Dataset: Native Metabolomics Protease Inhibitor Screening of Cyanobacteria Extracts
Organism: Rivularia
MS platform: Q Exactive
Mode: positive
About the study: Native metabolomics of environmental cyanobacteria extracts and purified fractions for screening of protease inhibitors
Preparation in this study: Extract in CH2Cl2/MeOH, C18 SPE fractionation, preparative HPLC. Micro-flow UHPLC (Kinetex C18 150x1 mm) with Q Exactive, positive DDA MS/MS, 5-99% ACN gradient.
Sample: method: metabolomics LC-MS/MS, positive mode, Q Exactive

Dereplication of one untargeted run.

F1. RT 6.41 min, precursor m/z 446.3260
# strong
173.0961 [C12H13O+] 414.3003 [C26H40NO3+] 446.3264 [C27H44NO4+ (precursor)]
# medium
145.1013 [C11H13+] 161.0960 [C11H13O+] 190.1226 [C12H16NO+] 191.1066 [C12H15O2+] 236.2008 [C15H26NO+] 396.2896 [C26H38NO2+]
# weak
81.0703 95.0859 [C7H11+] 98.0604 109.1013 [C8H13+] 121.1013 123.1170 133.1012 [C10H13+] 163.1116 [C11H15O+] 189.1636 [C14H21+] 207.1744 [C14H23O+] 208.1332 [C12H18NO2+] 224.2008 [C14H26NO+] 386.3072
-> The ion is C27H44NO4+.

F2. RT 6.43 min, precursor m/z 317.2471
# strong
257.1898 [C18H25O+] 275.2005 [C18H27O2+] 317.2472 [C21H33O2+ (precursor)]
# medium
119.0857 [C9H11+] 133.1013 [C10H13+] 159.1167 [C12H15+] 173.1324 [C13H17+] 239.1793 [C18H23+]
# weak
81.0705 [C6H9+] 91.0547 [C7H7+] 95.0859 [C7H11+] 105.0702 [C8H9+] 131.0856 [C10H11+] 145.1012 [C11H13+] 147.1167 [C11H15+] 157.1012 [C12H13+] 161.1325 [C12H17+] 169.1012 [C13H13+] 171.1169 [C13H15+] 175.1482 [C13H19+] 183.1168 197.1326
-> The ion is C21H33O2+.

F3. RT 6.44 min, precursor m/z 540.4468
# strong
540.4478 [C28H62NO8+ (precursor)]
# medium
85.1018 [C6H13+] 89.0602 133.0860 523.4208 [C28H59O8+]
# weak
83.0861 [C6H11+] 99.1172 [C7H15+] 103.0757 117.0912 [C6H13O2+] 141.1641 [C10H21+] 151.0969 [C6H15O4+] 177.1121 199.2058 [C13H27O+] 209.1389 [C9H21O5+] 221.1390 249.1702 257.2473 [C16H33O2+] 267.1816 283.1746 [C12H27O7+] 285.2791 327.2014 [C14H31O8+] 329.3055
-> Likely formula C28H58O8 ([M+NH4]+, ion C28H62NO8+). Likely class: Organooxygen compounds.
Candidates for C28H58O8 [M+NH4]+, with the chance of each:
- CCCCCCCCCCCCCCOCCOCCOCCOCCOCCOCCOCCO, p=52%
- something else, p=48%

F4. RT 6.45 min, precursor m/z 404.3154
# strong
404.3163 [C25H42NO3+ (precursor)]
# medium
149.0960 [C10H13O+] 166.1226 [C10H16NO+] 372.2899 [C24H38NO2+]
# weak
81.0704 [C6H9+] 93.0701 [C7H9+] 95.0861 [C7H11+] 109.1019 [C8H13+] 121.1013 [C9H13+] 123.1169 [C9H15+] 131.0852 [C10H11+] 148.1121 [C10H14N+] 149.0607 [C9H9O2+] 166.0856 167.1071 [C10H15O2+] 180.1387 [C11H18NO+] 224.2013 [C14H26NO+] 236.2010 [C15H26NO+] 315.7275 315.7578 369.2651 386.3070 [C25H40NO2+]
-> The ion is C25H42NO3+.

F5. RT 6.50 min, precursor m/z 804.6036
# strong
89.0602 [C4H9O2+] 804.6039 [C40H86NO14+ (precursor)]
# medium
133.0860 [C6H13O3+] 177.1122 [C8H17O4+]
# weak
83.0861 [C6H11+] 85.1017 [C6H13+] 87.0446 [C4H7O2+] 97.1017 [C7H13+] 111.1171 117.0913 [C6H13O2+] 125.1331 131.0703 161.1172 175.0959 221.1383 [C10H21O5+] 265.1645 285.2784 [C18H37O2+] 329.3058 [C20H41O3+] 787.5782 [C40H83O14+]
-> Likely formula C40H82O14 ([M+NH4]+, ion C40H86NO14+). Likely class: Organooxygen compounds.
Candidates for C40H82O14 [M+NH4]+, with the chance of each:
- CCCCCCCCCCCCCCOCCOCCOCCOCCOCCOCCOCCOCCOCCOCCOCCOCCOCCO, p=49%
- something else, p=51%

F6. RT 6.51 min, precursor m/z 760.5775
# strong
89.0602 [C4H9O2+] 760.5780 [C38H82NO13+ (precursor)]
# medium
133.0860 [C6H13O3+]
# weak
83.0861 [C6H11+] 85.1017 [C6H13+] 87.0446 [C4H7O2+] 97.1016 [C7H13+] 111.1172 [C8H15+] 117.0912 [C6H13O2+] 131.0704 [C6H11O3+] 175.0963 177.1122 [C8H17O4+] 221.1381 [C10H21O5+] 241.2528 285.2781 [C18H37O2+] 329.3052 743.5522 [C38H79O13+]
-> Likely formula C38H78O13 ([M+NH4]+, ion C38H82NO13+). Likely class: Organooxygen compounds.
Candidates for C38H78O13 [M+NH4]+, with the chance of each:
- CCCCCCCCCCCCCCOCCOCCOCCOCCOCCOCCOCCOCCOCCOCCOCCOCCO, p=30%
- something else, p=70%

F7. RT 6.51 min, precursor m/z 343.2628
# strong
301.2160 [C20H29O2+] 343.2630 [C23H35O2+ (precursor)]
# medium
117.0701 [C9H9+] 131.0856 [C10H11+] 133.1012 [C10H13+] 145.1011 [C11H13+] 159.1167 [C12H15+] 173.1324 [C13H17+] 265.1948 [C20H25+] 283.2054 [C20H27O+]
# weak
81.0704 [C6H9+] 91.0548 [C7H7+] 105.0702 [C8H9+] 119.0856 [C9H11+] 121.1013 [C9H13+] 135.1168 [C10H15+] 147.1169 [C11H15+] 185.1325 [C14H17+] 187.1481 [C14H19+] 199.1482 [C15H19+] 201.1634 [C15H21+] 223.1481
-> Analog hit: FA 20:5;O | [M+H-H2O]+ | delta +42.0470 | +C3H6. That gives C23H35O2+. Most simply C3H6 more (longer chain), position undetermined. The link is tentative.

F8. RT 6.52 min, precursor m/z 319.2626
# strong
277.2160 [C18H29O2+]
# medium
93.0703 [C7H9+] 107.0859 [C8H11+] 121.1014 [C9H13+] 135.1169 [C10H15+] 149.1325 [C11H17+] 259.2054 [C18H27O+] 319.2628 [C21H35O2+ (precursor)]
# weak
79.0548 [C6H7+] 81.0704 [C6H9+] 95.0860 [C7H11+] 105.0703 [C8H9+] 109.1016 [C8H13+] 119.0857 [C9H11+] 133.1011 [C10H13+] 147.1166 [C11H15+] 161.1328 [C12H17+] 163.1480 [C12H19+] 175.1482 [C13H19+] 207.1379 [C13H19O2+] 217.1950 [C16H25+] 241.1950 [C18H25+]
-> The ion is C21H35O2+.

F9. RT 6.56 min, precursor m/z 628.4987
# strong
89.0602 [C4H9O2+] 628.4997 [C32H70NO10+ (precursor)]
# medium
133.0860 [C6H13O3+] 611.4733 [C32H67O10+]
# weak
83.0862 [C6H11+] 85.1018 [C6H13+] 87.0445 [C4H7O2+] 97.1015 [C7H13+] 111.1172 [C8H15+] 117.0913 [C6H13O2+] 125.1325 [C9H17+] 131.0709 [C6H11O3+] 161.1173 [C8H17O3+] 177.1123 [C8H17O4+] 221.1386 [C10H21O5+] 241.2534 [C16H33O+] 265.1639 [C12H25O6+] 285.2791 [C18H37O2+] 329.3049 [C20H41O3+] 415.2530 [C18H39O10+]
-> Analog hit: Polidocanol | CCCCCCCCCCCCOCCOCCOCCOCCOCCOCCOCCOCCOCCO | [M+NH4]+ | delta +28.0313 | +C2H4. Formula C32H66O10, [M+NH4]+. Probably C2H4 more (chain two carbons longer, or two methyls); the site is not known. Treat the relationship as a lead only.

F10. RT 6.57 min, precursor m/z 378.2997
# strong
378.3001 [C23H40NO3+ (precursor)]
# medium
81.0705 [C6H9+] 86.0970 [C5H12N+] 95.0860 [C7H11+] 109.1015 [C8H13+]
# weak
93.0704 [C7H9+] 105.0699 [C8H9+] 107.0858 [C8H11+] 119.0860 [C9H11+] 121.1014 [C9H13+] 123.1171 [C9H15+] 133.1014 [C10H13+] 135.1167 [C10H15+] 137.1324 [C10H17+] 147.1167 [C11H15+] 149.1326 [C11H17+] 151.0968 159.1165 [C12H15+] 163.1480 [C12H19+] 173.1325 [C13H17+] 229.1951 [C17H25+] 247.2056 [C17H27O+]
-> The ion is C23H40NO3+. Likely class: Prenol lipids.

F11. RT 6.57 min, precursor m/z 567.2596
# strong
567.2601 [C33H35N4O5+ (precursor)]
# weak
85.1016 [C6H13+] 89.0602 133.0861 177.1123 450.2433 [C31H32NO2+] 465.2301 [C29H29N4O2+] 476.2163 477.2666 [C31H33N4O+] 493.2578 495.2746 [C31H35N4O2+] 521.2552 [C32H33N4O3+] 523.2715 [C32H35N4O3+] 538.2584 [C32H34N4O4+•] 539.2657 [C32H35N4O4+] 549.2495 [C33H33N4O4+]
-> Likely formula C33H34N4O5 ([M+H]+, ion C33H35N4O5+). Likely class: Tetrapyrroles and derivatives.
Candidates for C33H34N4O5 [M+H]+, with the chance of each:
- C=Cc1c2[nH]c(c1C)C=C1NC(=C3c4[nH]c(c(C)c4C(=O)C3C(=O)O)C=c3[nH]c(c(C)c3C)=C2)C(CCC(=O)O)C1C, p=8%
- C=CC1=c2cc(C)c([nH]2)=Cc2[nH]c(c(CCC(=O)O)c2C)C=c2[nH]c(c(C)c2CCC(=O)O)=C(C=O)c2cc(C)c1[nH]2, p=4%
- something else, p=88%

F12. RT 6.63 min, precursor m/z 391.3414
# strong
89.0602 195.1228 [C8H19O5+] 391.3422 [C22H47O5+ (precursor)]
# medium
133.0860
# weak
81.0704 83.0861 85.1017 [C6H13+] 91.9493 97.1017 [C7H13+] 107.0707 [C4H11O3+] 111.1170 149.0237 151.0963 [C6H15O4+] 177.1122 198.1568 231.1395 251.0482 257.2262 271.2050 285.2795 [C18H37O2+] 299.2012 317.2130
-> The ion is C22H47O5+. Likely class: Organooxygen compounds.

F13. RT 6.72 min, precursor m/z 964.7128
# strong
89.0602 [C4H9O2+] 133.0860 [C6H13O3+] 964.7148 [C48H102NO17+ (precursor)]
# medium
85.1018 [C6H13+] 87.0446 [C4H7O2+] 177.1123 [C8H17O4+]
# weak
83.0863 91.9475 91.9529 97.1017 [C7H13+] 111.1172 [C8H15+] 117.0912 [C6H13O2+] 131.0706 [C6H11O3+] 161.1178 [C8H17O3+] 175.0969 [C8H15O4+] 221.1394 [C10H21O5+] 269.2847 283.1757 313.3099 [C20H41O2+] 357.3382 [C22H45O3+] 947.6883 [C48H99O17+]
-> Likely formula C48H98O17 ([M+NH4]+, ion C48H102NO17+).
Candidates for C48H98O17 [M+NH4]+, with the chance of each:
- CCCCCCCCCCCCCCCCOCCOCCOCCOCCOCCOCCOCCOCCOCCOCCOCCOCCOCCOCCOCCOCCO, p=30%
- something else, p=70%

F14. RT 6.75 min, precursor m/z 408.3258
# strong
105.0703 [C8H9+] 122.0966 [C8H12N+] 408.3258 [C28H42NO+ (precursor)]
# medium
287.2371 [C20H31O+]
# weak
81.0704 [C6H9+] 89.0600 93.0703 [C7H9+] 95.0861 [C7H11+] 107.0861 [C8H11+] 119.0856 [C9H11+] 120.0813 [C8H10N+] 121.1013 [C9H13+] 133.1015 [C10H13+] 135.1169 [C10H15+] 147.1168 [C11H15+] 148.0752 190.1223 [C12H16NO+] 203.1796 [C15H23+] 204.1385 [C13H18NO+] 245.2262 [C18H29+] 269.2266 [C20H29+] 391.3431
-> Likely formula C28H41NO ([M+H]+, ion C28H42NO+). Likely class: Fatty Acyls.

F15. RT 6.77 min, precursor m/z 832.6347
# strong
89.0602 [C4H9O2+] 832.6366 [C42H90NO14+ (precursor)]
# medium
133.0861 [C6H13O3+] 177.1123 [C8H17O4+]
# weak
85.1019 [C6H13+] 87.0446 [C4H7O2+] 91.9508 96.9286 97.1018 [C7H13+] 111.1174 [C8H15+] 117.0915 [C6H13O2+] 180.2006 221.1384 [C10H21O5+] 271.0145 299.0631 [C9H15O11+] 313.3114 [C20H41O2+] 355.0721 359.0324 423.3095 [C25H43O5+] 424.3170 499.7841 815.6145 [C42H87O14+]
-> Likely formula C42H86O14 ([M+NH4]+, ion C42H90NO14+). Likely class: Organooxygen compounds.
Candidates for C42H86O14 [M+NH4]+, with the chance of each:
- CCCCCCCCCCCCCCCCOCCOCCOCCOCCOCCOCCOCCOCCOCCOCCOCCOCCOCCO, p=30%
- something else, p=70%

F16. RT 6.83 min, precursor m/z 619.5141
# strong
97.1016 [C7H13+] 407.4247 [C28H55O+] 443.4455 [C28H59O3+]
# medium
81.0705 [C6H9+] 83.0861 [C6H11+] 95.0860 [C7H11+] 109.1015 [C8H13+] 111.1171 [C8H15+] 389.4145 425.4342
# weak
85.0288 85.1016 [C6H13+] 109.0287 [C6H5O2+] 123.1170 [C9H15+] 125.1327 [C9H17+] 137.1325 [C10H17+] 139.1479 [C10H19+] 141.0547 [C7H9O3+] 151.1482 [C11H19+] 165.1630 315.7205 619.5097 [C35H71O8+ (precursor)]
-> Likely formula C35H70O8 ([M+H]+, ion C35H71O8+).

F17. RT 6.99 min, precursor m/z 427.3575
# strong
427.3572 [C29H47O2+ (precursor)]
# medium
381.3520 [C28H45+] 409.3462 [C29H45O+]
# weak
81.0703 [C6H9+] 83.0862 [C6H11+] 95.0859 [C7H11+] 109.1014 [C8H13+] 121.1018 [C9H13+] 123.1171 [C9H15+] 133.1011 [C10H13+] 145.1011 [C11H13+] 147.1171 [C11H15+] 159.1170 [C12H15+] 193.1226 [C12H17O2+] 199.1482 [C15H19+] 241.1948 [C18H25+] 245.1543 [C16H21O2+] 287.2010 [C19H27O2+] 315.6846 315.7211 383.3666 [C28H47+] 391.3360 [C29H43+]
-> Formula only (level 4): ion C29H47O2+; adduct uncertain.

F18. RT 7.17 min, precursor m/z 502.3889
# strong
231.1378 [C15H19O2+]
# medium
121.0650 [C8H9O+] 123.0806 [C8H11O+] 149.0597 [C9H9O2+] 165.0910 [C10H13O2+]
# weak
79.0548 [C6H7+] 91.0548 [C7H7+] 93.0703 [C7H9+] 105.0700 [C8H9+] 107.0493 [C7H7O+] 109.0650 [C7H9O+] 117.0703 [C9H9+] 119.0858 [C9H11+] 129.0698 [C10H9+] 131.0856 [C10H11+] 137.0963 [C9H13O+] 143.0856 [C11H11+] 147.0803 [C10H11O+] 151.0754 [C9H11O2+] 157.1008 [C12H13+] 159.0808 [C11H11O+] 171.1170 [C13H15+]
-> Best ion formula, uncertain: C31H52NO4+.

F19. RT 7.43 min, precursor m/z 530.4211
# strong
231.1379 [C15H19O2+]
# medium
121.0650 [C8H9O+] 123.0807 [C8H11O+] 149.0598 [C9H9O2+] 165.0911 [C10H13O2+]
# weak
79.0549 [C6H7+] 81.0705 [C6H9+] 91.0547 [C7H7+] 93.0704 [C7H9+] 95.0860 [C7H11+] 105.0703 [C8H9+] 107.0495 [C7H7O+] 117.0699 [C9H9+] 119.0857 [C9H11+] 129.0700 [C10H9+] 131.0856 [C10H11+] 133.0648 [C9H9O+] 137.0961 [C9H13O+] 143.0855 [C11H11+] 151.0753 [C9H11O2+] 157.1014 [C12H13+] 171.1168 [C13H15+]
-> The ion is C33H56NO4+.

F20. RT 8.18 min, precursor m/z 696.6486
# strong
282.2790 [C18H36NO+] 678.6396 [C43H84NO4+] 696.6500 [C43H86NO5+ (precursor)]
# medium
264.2685 [C18H34N+] 300.2899 [C18H38NO2+] 660.6290 [C43H82NO3+]
# weak
81.0705 83.0860 86.0607 95.0858 [C7H11+] 97.1016 109.1015 123.1171 252.2692 265.2520 [C18H33O+] 270.2799 318.3001 438.3950 [C27H52NO3+] 630.6182 642.6147
-> Likely formula C43H85NO5 ([M+H]+, ion C43H86NO5+). Likely class: Sphingolipids.
